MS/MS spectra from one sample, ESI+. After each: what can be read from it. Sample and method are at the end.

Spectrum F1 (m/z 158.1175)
85.065 48 C5H9O+ loss of C3H7NO
88.076 56 C4H10NO+ loss of C4H6O
95.073 66
95.085 95 C7H11+ loss of CH5NO2
98.060 78 C5H8NO+ loss of C3H8O
99.080 472 C6H11O+ loss of C2H5NO
102.091 41 C5H12NO+ loss of C3H4O
112.076 46 C6H10NO+ loss of C2H6O
113.060 132 C6H9O2+ loss of C2H7N
116.107 56 C6H14NO+ loss of C2H2O
125.002 75
127.075 999 C7H11O2+ loss of CH5N
140.107 97 C8H14NO+ loss of H2O
158.117 704 precursor
Annotation?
The ion is C8H16NO2+. Elutes at 84 s.

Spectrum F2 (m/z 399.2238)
86.060 704 C4H8NO+
86.096 290 C5H12N+
116.071 412 C5H10NO2+
127.087 192 C6H11N2O+
143.081 273 C6H11N2O2+
155.081 276 C7H11N2O2+
171.076 632 C7H11N2O3+
173.092 512 C7H13N2O3+
183.149 126 C10H19N2O+
227.139 137 C11H19N2O3+ loss of C7H12N2O3
229.155 815 C11H21N2O3+ loss of C7H10N2O3
286.140 696 C12H20N3O5+ loss of C6H11NO
302.170 235 C13H24N3O5+ loss of C5H7NO
399.224 999 precursor
Which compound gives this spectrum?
Ion C18H31N4O6+, likely [M+H]+ of C18H30N4O6; structure open. Elutes at 85 s.

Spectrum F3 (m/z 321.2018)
87.044 319 C4H7O2+
100.112 190 C6H14N+
105.055 59 C4H9O3+
117.138 204 C6H17N2+
126.091 51 C7H12NO+ loss of C7H17NO5
131.070 42 C6H11O3+ loss of C8H18N2O3
143.070 39 C7H11O3+ loss of C7H18N2O3
143.118 946 C7H15N2O+ loss of C7H14O5
161.081 175 C7H13O4+ loss of C7H16N2O2
217.155 44 C10H21N2O3+ loss of C4H8O3
303.191 99 C14H27N2O5+ loss of H2O
321.201 999 precursor
Annotation?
Ion C14H29N2O6+, likely [M+H]+ of C14H28N2O6; structure open. Elutes at 92 s.

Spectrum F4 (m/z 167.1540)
80.050 266 C5H6N+ loss of C5H13N
84.960 76
100.112 57 C6H14N+ loss of C4H5N
124.112 59 C8H14N+ loss of C2H5N
150.128 999 C10H16N+ loss of NH3
167.154 840 precursor
Annotation?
The ion is C10H19N2+. Elutes at 115 s.

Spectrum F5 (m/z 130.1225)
81.070 107 C6H9+ loss of CH7NO
87.004 18
88.076 175 C4H10NO+ loss of C3H6
112.112 14 C7H14N+ loss of H2O
113.964 9
114.091 20 C6H12NO+ loss of CH4
130.122 999 precursor
Best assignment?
Ion C7H16NO+, likely [M+H]+ of C7H15NO; structure open. Elutes at 128 s.

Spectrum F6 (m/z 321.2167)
98.096 100 C6H12N+
112.112 307 C7H14N+
247.180 999 C15H23N2O+ loss of C3H6O2
321.217 790 precursor
Identity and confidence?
Ion C18H29N2O3+, likely [M+H]+ of C18H28N2O3; structure open. Likely class: Benzene and substituted derivatives. Elutes at 131 s.

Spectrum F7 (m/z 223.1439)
163.086 20 C9H11N2O+ loss of C3H8O
164.107 17 C10H14NO+ loss of C2H5NO
167.082 12 C8H11N2O2+ loss of C4H8
177.101 24 C10H13N2O+ loss of C2H6O
178.122 13 C11H16NO+ loss of CH3NO
180.089 97 C9H12N2O2+•
181.097 104 C9H13N2O2+ loss of C3H6
185.082 12
186.090 38
205.097 37
205.133 27 C12H17N2O+ loss of H2O
206.117 13 C12H16NO2+ loss of NH3
206.154 16
223.144 999 precursor
Which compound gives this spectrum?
The ion is C12H19N2O2+. Elutes at 133 s.

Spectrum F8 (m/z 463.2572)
86.060 55 C4H8NO+
86.096 589 C5H12N+
100.112 42 C6H14N+
116.070 427 C5H10NO2+
120.081 204 C8H10N+
129.102 46 C6H13N2O+
143.070 101 C7H11O3+
143.118 117 C7H15N2O+
162.091 51 C10H12NO+
207.113 999 C11H15N2O2+
229.154 242 C11H21N2O3+
235.108 689 C12H15N2O3+
348.191 116 C18H26N3O4+ loss of C5H9NO2
350.205 59 C18H28N3O4+ loss of C5H7NO2
Identity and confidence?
Ion C23H35N4O6+, likely [M+H]+ of C23H34N4O6; structure open. Likely class: Polypeptides. Elutes at 146 s.
Chance of each structure for C23H34N4O6 [M+H]+: CCC(C)C(NC(=O)C(Cc1ccccc1)NC(=O)C(N)CO)C(=O)N1CCCC1C(=O)O (in silico) (0.07) | CC(C)CC(NC(=O)C(Cc1ccccc1)NC(=O)C(N)CO)C(=O)N1CCCC1C(=O)O (in silico) (0.07) | none of these (0.86)

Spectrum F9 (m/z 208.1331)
84.961 63
91.055 60 C7H7+ loss of C5H11NO2
109.076 42
117.070 51 C9H9+ loss of C3H9NO2
119.086 49 C9H11+ loss of C3H7NO2
145.065 62 C10H9O+ loss of C2H9NO
145.101 81 C11H13+ loss of CH5NO2
147.080 183 C10H11O+ loss of C2H7NO
161.096 141 C11H13O+ loss of CH5NO
162.091 102 C10H12NO+ loss of C2H6O
173.096 724 C12H13O+ loss of H2O + NH3
190.086 95
190.122 102 C12H16NO+ loss of H2O
208.132 999 precursor
Identity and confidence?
The ion is C12H18NO2+. Elutes at 147 s.

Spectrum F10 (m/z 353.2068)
86.096 136 C5H12N+
91.054 559 C7H7+
98.096 101 C6H12N+
100.112 308 C6H14N+
117.138 166 C6H17N2+
126.091 81 C7H12NO+
143.118 750 C7H15N2O+
169.133 71 C9H17N2O+ loss of C9H12O4
183.149 335 C10H19N2O+ loss of C8H10O4
193.086 580 C11H13O3+ loss of C7H16N2O2
211.144 123 C11H19N2O2+ loss of C7H10O3
217.155 238 C10H21N2O3+ loss of C8H8O2
335.197 256 C18H27N2O4+ loss of H2O
353.206 999 precursor
Which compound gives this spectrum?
Ion C18H29N2O5+, likely [M+H]+ of C18H28N2O5; structure open. Elutes at 148 s.

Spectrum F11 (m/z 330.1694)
86.096 51 C5H12N+
208.112 34 C15H14N+ loss of C4H10O4
222.127 85 C16H16N+ loss of C3H8O4
248.143 57 C18H18N+ loss of CH6O4
252.101 147 C16H14NO2+ loss of C3H10O2
254.117 167 C16H16NO2+ loss of C3H8O2
266.117 25 C17H16NO2+ loss of C2H8O2
266.153 38 C18H20NO+ loss of CH2O2 + H2O
267.125 104 C17H17NO2+•
268.133 52 C17H18NO2+ loss of C2H6O2
285.135 49 C17H19NO3+•
294.148 100 C19H20NO2+ loss of 2 H2O
312.158 193 C19H22NO3+ loss of H2O
330.169 999 precursor
Which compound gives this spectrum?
Ion C19H24NO4+, likely [M+H]+ of C19H23NO4; structure open. Elutes at 148 s.

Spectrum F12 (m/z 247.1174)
87.044 999 C4H7O2+ loss of C7H12O4
105.055 100 C4H9O3+ loss of C7H10O3
143.070 801 C7H11O3+ loss of C4H8O3
229.107 487 C11H17O5+ loss of H2O
Which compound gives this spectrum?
The ion is C11H19O6+. Elutes at 149 s.

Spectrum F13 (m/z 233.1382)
83.049 310 C5H7O+ loss of C6H14O4
113.060 67 C6H9O2+ loss of C5H12O3
127.075 999 C7H11O2+ loss of C4H10O3
131.049 141 C9H7O+ loss of C2H14O4
174.091 45
215.117 45
Annotation?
Ion C11H21O5+, likely [M+H]+ of C11H20O5; structure open. Elutes at 151 s.
Chance of each structure for C11H20O5 [M+H]+: 2-[2-(2-hydroxyethoxy)ethoxy]ethyl 3-methylbut-2-enoate, CC(C)=CC(=O)OCCOCCOCCO (0.28) | 2-[2-(2-hydroxyethoxy)ethoxy]ethyl 2-methylbut-2-enoate, CC=C(C)C(=O)OCCOCCOCCO (0.18) | none of these (0.54)

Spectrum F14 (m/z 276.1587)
81.070 14 C6H9+ loss of C10H13NO3
108.081 14 C7H10N+ loss of C9H12O3
111.044 16 C6H7O2+ loss of C10H15NO
123.080 15 C8H11O+ loss of C8H11NO2
132.080 19 C9H10N+ loss of C7H12O3
146.096 166 C10H12N+ loss of C6H10O3
147.104 24
150.091 17 C9H12NO+ loss of C7H10O2
172.112 44 C12H14N+ loss of C4H8O3
200.107 260 C13H14NO+ loss of C3H8O2
212.143 25 C15H18N+ loss of CH2O2 + H2O
230.153 17 C15H20NO+ loss of CH2O2
258.148 73 C16H20NO2+ loss of H2O
276.159 999 precursor
Annotation?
Ion C16H22NO3+, likely [M+H]+ of C16H21NO3; structure open. Elutes at 156 s.

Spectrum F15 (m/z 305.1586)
81.070 91 C6H9+
89.060 999 C4H9O2+
109.065 127 C7H9O+ loss of C7H16O6
113.060 220 C6H9O2+ loss of C8H16O5
114.063 54
127.075 425 C7H11O2+ loss of C7H14O5
133.086 632 C6H13O3+ loss of C8H12O4
151.096 620 C6H15O4+ loss of C8H10O3
181.086 54
199.096 687 C10H15O4+ loss of C4H10O3
206.116 62
234.147 49
287.148 680 C14H23O6+ loss of H2O
305.155 100
What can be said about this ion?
Ion C14H25O7+, likely [M+H]+ of C14H24O7; structure open. Elutes at 156 s.

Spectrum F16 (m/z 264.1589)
119.073 123 C8H9N+•
132.081 37 C9H10N+ loss of C6H12O3
134.096 770 C9H12N+ loss of C6H10O3
188.107 72 C12H14NO+ loss of C3H8O2
246.148 175 C15H20NO2+ loss of H2O
264.159 999 precursor
Identity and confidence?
The ion is C15H22NO3+. Elutes at 161 s.

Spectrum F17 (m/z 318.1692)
86.096 20 C5H12N+
113.060 22 C6H9O2+
120.081 74 C8H10N+ loss of C10H14O4
121.065 73 C8H9O+ loss of C10H15NO3
135.080 149 C9H11O+ loss of C9H13NO3
146.096 30 C10H12N+ loss of C8H12O4
151.099 32
164.107 54 C10H14NO+ loss of C8H10O3
198.058 30
242.117 323 C15H16NO2+ loss of C3H8O2
273.135 226 C16H19NO3+•
274.142 13 C16H20NO3+ loss of C2H4O
300.159 146 C18H22NO3+ loss of H2O
318.170 999 precursor
What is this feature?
The ion is C18H24NO4+. Elutes at 163 s.

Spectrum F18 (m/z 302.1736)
107.049 78 C7H7O+ loss of C11H17NO2
135.080 999 C9H11O+ loss of C9H13NO2
143.070 51 C7H11O3+ loss of C11H13N
226.122 99 C15H16NO+ loss of C3H8O2
267.137 122 C18H19O2+ loss of H2O + NH3
302.174 910 precursor
What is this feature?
The ion is C18H24NO3+. Likely class: Benzene and substituted derivatives. Elutes at 166 s.

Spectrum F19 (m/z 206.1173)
118.065 103 C8H8N+ loss of C4H8O2
132.044 54 C8H6NO+ loss of C4H10O
134.060 49 C8H8NO+ loss of C4H8O
146.096 83 C10H12N+ loss of C2H4O2
160.112 125 C11H14N+ loss of CH2O2
188.107 999 C12H14NO+ loss of H2O
206.117 408 precursor
Annotation?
Ion C12H16NO2+, likely [M+H]+ of C12H15NO2; structure open. Elutes at 168 s.

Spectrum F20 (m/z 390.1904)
146.096 82 C10H12N+
150.091 38 C9H12NO+
200.107 55 C13H14NO+ loss of C8H14O5
218.117 23 C13H16NO2+ loss of C8H12O4
256.169 29 C17H22NO+ loss of C4H6O5
274.180 510 C17H24NO2+ loss of C4H4O4
298.180 32 C19H24NO2+ loss of C2H4O4
316.190 118 C19H26NO3+ loss of C2H2O3
326.174 168 C20H24NO3+ loss of CH2O2 + H2O
344.185 533 C20H26NO4+ loss of CH2O2
372.180 64 C21H26NO5+ loss of H2O
390.190 999 precursor
What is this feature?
Ion C21H28NO6+, likely [M+H]+ of C21H27NO6; structure open. Elutes at 174 s.

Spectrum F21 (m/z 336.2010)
89.060 864 C4H9O2+
95.085 157 C7H11+
123.080 498 C8H11O+
133.086 999 C6H13O3+
141.091 84 C8H13O2+ loss of C7H17NO5
151.076 216 C9H11O2+ loss of C6H19NO5
151.096 257 C6H15O4+ loss of C9H15NO3
167.106 107 C10H15O2+ loss of C5H15NO5
169.086 413 C9H13O3+ loss of C6H17NO4
170.048 188
195.101 134
213.112 780
257.138 83 C13H21O5+ loss of C2H9NO2
301.164 277 C15H25O6+ loss of H2O + NH3
What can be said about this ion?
Ion C15H30NO7+, likely [M+NH4]+ of C15H26O7; structure open. Elutes at 174 s.

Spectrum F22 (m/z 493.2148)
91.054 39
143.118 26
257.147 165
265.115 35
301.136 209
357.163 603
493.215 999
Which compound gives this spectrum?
No confident match or formula. Elutes at 180 s.

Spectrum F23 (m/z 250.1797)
81.070 83 C6H9+ loss of C9H15NO2
120.081 46 C8H10N+ loss of C7H14O2
132.081 58 C9H10N+ loss of C6H14O2
134.096 212 C9H12N+ loss of C6H12O2
152.107 181 C9H14NO+ loss of C6H10O
158.096 162
176.107 526 C11H14NO+ loss of C4H10O
194.117 999 C11H16NO2+ loss of C4H8
205.133 72
250.181 170 precursor
Identity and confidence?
Ion C15H24NO2+, likely [M+H]+ of C15H23NO2; structure open. Elutes at 181 s.

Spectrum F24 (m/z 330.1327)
105.033 219 C7H5O+
149.060 999 C9H9O2+ loss of C9H11NO3
178.086 47 C10H12NO2+ loss of C8H8O3
192.102 174 C11H14NO2+ loss of C7H6O3
208.097 159 C11H14NO3+ loss of C7H6O2
312.122 213 C18H18NO4+ loss of H2O
330.132 210 precursor
What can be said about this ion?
Ion C18H20NO5+, likely [M+H]+ of C18H19NO5; structure open. Likely class: Benzene and substituted derivatives. Elutes at 182 s.

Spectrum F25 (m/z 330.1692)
91.054 117 C7H7+
105.033 218 C7H5O+
149.060 999 C9H9O2+ loss of C10H15NO2
149.084 68
150.091 82 C9H12NO+ loss of C10H12O3
163.075 685 C10H11O2+ loss of C9H13NO2
178.122 88 C11H16NO+ loss of C8H8O3
179.126 90
192.102 141 C11H14NO2+ loss of C8H10O2
194.117 339 C11H16NO2+ loss of C8H8O2
208.097 174 C11H14NO3+ loss of C8H10O
312.122 196
312.159 79 C19H22NO3+ loss of H2O
330.170 294 precursor
Identity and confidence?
Ion C19H24NO4+, likely [M+H]+ of C19H23NO4; structure open. Elutes at 187 s.

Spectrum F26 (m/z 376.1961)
111.080 57 C7H11O+
113.060 720 C6H9O2+
153.091 71 C9H13O2+
181.086 224 C10H13O3+ loss of C7H17NO5
185.082 56
191.107 40 C12H15O2+ loss of C5H15NO6
225.112 173 C12H17O4+ loss of C5H13NO4
271.117 165 C13H19O6+ loss of C4H11NO2
315.143 55 C15H23O7+ loss of C2H7NO
359.170 999 C17H27O8+ loss of NH3
What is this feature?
Ion C17H30NO8+, likely [M+NH4]+ of C17H26O8; structure open. Elutes at 189 s.

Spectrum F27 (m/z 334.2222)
89.060 780 C4H9O2+
91.054 133 C7H7+
105.033 117 C7H5O+
113.060 999 C6H9O2+
120.081 209
121.101 380 C9H13+
133.086 872 C6H13O3+
139.112 125 C9H15O+ loss of C7H17NO5
143.070 284 C7H11O3+ loss of C9H21NO3
151.096 329 C6H15O4+ loss of C10H17NO2
167.107 291 C10H15O2+ loss of C6H17NO4
211.132 133
273.169 145 C14H25O5+ loss of C2H7NO
317.160 286
Which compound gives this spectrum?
The ion is C16H32NO6+. Elutes at 190 s.

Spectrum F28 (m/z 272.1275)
105.033 999 C7H5O+ loss of C9H13NO2
132.081 62 C9H10N+ loss of C7H8O3
149.060 712 C9H9O2+ loss of C7H9NO
150.091 606 C9H12NO+ loss of C7H6O2
272.125 128 precursor
What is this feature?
Ion C16H18NO3+, likely [M+H]+ of C16H17NO3; structure open. Likely class: Benzene and substituted derivatives. Elutes at 191 s.

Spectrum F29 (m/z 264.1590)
113.060 41 C6H9O2+ loss of C9H13NO
122.060 56 C7H8NO+ loss of C8H14O2
134.096 91 C9H12N+ loss of C6H10O3
141.091 49 C8H13O2+ loss of C7H9NO
151.086 50
172.112 51 C12H14N+ loss of C3H8O3
178.086 37 C10H12NO2+ loss of C5H10O
188.107 177 C12H14NO+ loss of C3H8O2
190.122 270 C12H16NO+ loss of C3H6O2
194.081 68 C10H12NO3+ loss of C5H10
218.154 55 C14H20NO+ loss of CH2O2
219.149 42
246.148 158 C15H20NO2+ loss of H2O
264.157 999 precursor
Annotation?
The ion is C15H22NO3+. Elutes at 192 s.

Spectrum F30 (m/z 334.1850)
89.060 794 C4H9O2+
95.086 43 C7H11+
99.044 56 C5H7O2+
113.060 767 C6H9O2+
133.086 999 C6H13O3+
143.070 186 C7H11O3+ loss of C8H17NO4
167.106 383 C10H15O2+ loss of C5H13NO5
185.117 139 C10H17O3+ loss of C5H11NO4
229.143 57 C12H21O4+ loss of C3H7NO3
273.169 417 C14H25O5+ loss of CH3NO2
289.163 56 C14H25O6+ loss of CH3NO
317.159 748 C15H25O7+ loss of NH3
Best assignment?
The ion is C15H28NO7+. Elutes at 193 s.

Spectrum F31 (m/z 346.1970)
87.044 90 C4H7O2+
126.091 72 C7H12NO+
143.070 316 C7H11O3+
143.118 205 C7H15N2O+
161.081 45 C7H13O4+ loss of C8H15N3O2
243.134 999 C11H19N2O4+ loss of C4H9NO2
311.159 530 C15H23N2O5+ loss of H2O + NH3
Identity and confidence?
Ion C15H28N3O6+, likely [M+NH4]+ of C15H24N2O6; structure open. Likely class: Organonitrogen compounds. Elutes at 197 s.
Chance of each structure for C15H24N2O6 [M+NH4]+: C=C(C)C(=O)OCC(O)COC(=O)NCCCCCCN=C=O (in silico) (0.18) | none of these (0.82)

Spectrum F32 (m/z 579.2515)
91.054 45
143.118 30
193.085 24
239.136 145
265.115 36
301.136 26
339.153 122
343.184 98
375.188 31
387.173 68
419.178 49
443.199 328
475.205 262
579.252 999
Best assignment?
No confident match or formula. Elutes at 197 s.

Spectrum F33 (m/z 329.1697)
87.044 300 C4H7O2+
89.060 157 C4H9O2+
98.096 228 C6H12N+
113.060 731 C6H9O2+
126.091 271 C7H12NO+
133.086 152 C6H13O3+ loss of C9H12N2O3
143.070 728 C7H11O3+ loss of C8H14N2O3
143.118 823 C7H15N2O+ loss of C8H10O5
151.112 207 C10H15O+ loss of C5H10N2O5
241.143 228 C13H21O4+ loss of C2H4N2O2
243.134 999 C11H19N2O4+ loss of C4H6O2
285.180 488 C14H25N2O4+ loss of CO2
311.159 589 C15H23N2O5+ loss of H2O
329.170 400 precursor
Annotation?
Ion C15H25N2O6+, likely [M+H]+ of C15H24N2O6; structure open. Elutes at 198 s.

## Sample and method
Sample origin: Homo sapiens
Acquired on: Q Exactive
Extract: methanol-water (1:1)
Method: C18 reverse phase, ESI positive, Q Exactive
Clinical group: no disease reported
Material: tooth powder
Project: phase2 1000 teeth
Tags: Teeth, Stains
Accession: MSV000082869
